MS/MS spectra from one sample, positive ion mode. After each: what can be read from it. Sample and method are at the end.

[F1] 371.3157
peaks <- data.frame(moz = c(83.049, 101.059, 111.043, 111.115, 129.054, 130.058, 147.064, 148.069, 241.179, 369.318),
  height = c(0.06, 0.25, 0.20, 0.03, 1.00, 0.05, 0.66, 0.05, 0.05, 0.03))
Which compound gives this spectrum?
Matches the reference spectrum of Di(2-ethylhexyl) adipate. Formula C22H42O4, ion [M+H]+, structure C(C)CCC(CC)COC(=O)CCCCC(=O)OCC(CC)CCCC. Belongs to Lipids and lipid-like molecules > Fatty Acyls. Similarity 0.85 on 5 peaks. It comes off at 438 s.

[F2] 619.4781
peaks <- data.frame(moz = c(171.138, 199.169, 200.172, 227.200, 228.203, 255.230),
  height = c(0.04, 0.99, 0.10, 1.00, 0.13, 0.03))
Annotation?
Composition C34H67O9+; not identified further. Another ion of the same compound would help confirm this. Confidence 0.93. It comes off at 436 s.

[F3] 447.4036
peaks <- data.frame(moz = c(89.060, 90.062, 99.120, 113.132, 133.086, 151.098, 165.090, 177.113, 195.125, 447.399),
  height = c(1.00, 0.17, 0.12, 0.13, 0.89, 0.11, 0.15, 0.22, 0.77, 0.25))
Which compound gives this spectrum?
Ion C26H55O5+, likely [M+H]+ of C26H54O5; structure open. Confidence 0.92. It comes off at 437 s.
Structure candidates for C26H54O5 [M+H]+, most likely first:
2-[2-[2-(2-octadecoxyethoxy)ethoxy]ethoxy]ethanol, CCCCCCCCCCCCCCCCCCOCCOCCOCCOCCO, p=0.49
other, p=0.51

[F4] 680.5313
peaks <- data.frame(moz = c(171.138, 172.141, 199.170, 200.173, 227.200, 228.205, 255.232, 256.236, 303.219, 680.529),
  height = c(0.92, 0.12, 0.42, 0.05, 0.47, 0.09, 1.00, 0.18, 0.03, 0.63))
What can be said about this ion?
Ion C36H74NO10+, likely [M+NH4]+ of C36H70O10; structure open. Confidence 0.98. It comes off at 429 s.
Structure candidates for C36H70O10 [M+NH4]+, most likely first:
CCCCCCCCCCCCCC(=O)OCCOCCOCCOCCOCCOCCOCCOC(=O)CCCCCCC (in silico), p=0.20
other, p=0.80

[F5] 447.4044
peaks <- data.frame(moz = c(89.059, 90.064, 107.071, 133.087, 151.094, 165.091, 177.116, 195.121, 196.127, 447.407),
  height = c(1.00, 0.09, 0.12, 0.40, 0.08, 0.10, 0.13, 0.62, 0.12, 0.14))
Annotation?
Ion C26H55O5+, likely [M+H]+ of C26H54O5; structure open. Confidence 0.93. It comes off at 436 s.
Structure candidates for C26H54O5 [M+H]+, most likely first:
2-[2-[2-(2-octadecoxyethoxy)ethoxy]ethoxy]ethanol, CCCCCCCCCCCCCCCCCCOCCOCCOCCOCCO, p=0.49
other, p=0.51

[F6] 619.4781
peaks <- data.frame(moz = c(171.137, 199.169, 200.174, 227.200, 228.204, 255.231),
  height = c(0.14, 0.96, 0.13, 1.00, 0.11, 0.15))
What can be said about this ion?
Composition C34H67O9+; not identified further. Another ion of the same compound would help confirm this. Confidence 0.95. It comes off at 437 s.

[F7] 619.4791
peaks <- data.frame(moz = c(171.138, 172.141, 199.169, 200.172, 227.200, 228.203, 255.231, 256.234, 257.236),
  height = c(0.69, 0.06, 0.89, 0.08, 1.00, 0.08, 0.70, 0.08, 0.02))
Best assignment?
Composition C34H67O9+; not identified further. Another ion of the same compound would help confirm this. Confidence 0.93. It comes off at 438 s.

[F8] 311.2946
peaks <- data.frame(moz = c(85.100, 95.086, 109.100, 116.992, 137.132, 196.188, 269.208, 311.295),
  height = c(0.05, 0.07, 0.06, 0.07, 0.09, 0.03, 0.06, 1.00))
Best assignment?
Composition C20H39O2+; not identified further. Confidence 0.95. It comes off at 429 s.
Structure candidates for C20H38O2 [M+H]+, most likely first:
ethenyl octadecanoate, C=COC(=O)CCCCCCCCCCCCCCCCC, p=0.14
2-[(9Z,12Z)-octadeca-9,12-dienoxy]ethanol, CCCCCC=CCC=CCCCCCCCCOCCO, p=0.06
other, p=0.80

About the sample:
Organism or sample type: Homo sapiens
Instrument: maXis
Sample: method: maXis QTOF LC-MS; treatment: diet with fewer than 10 types of plants
Title: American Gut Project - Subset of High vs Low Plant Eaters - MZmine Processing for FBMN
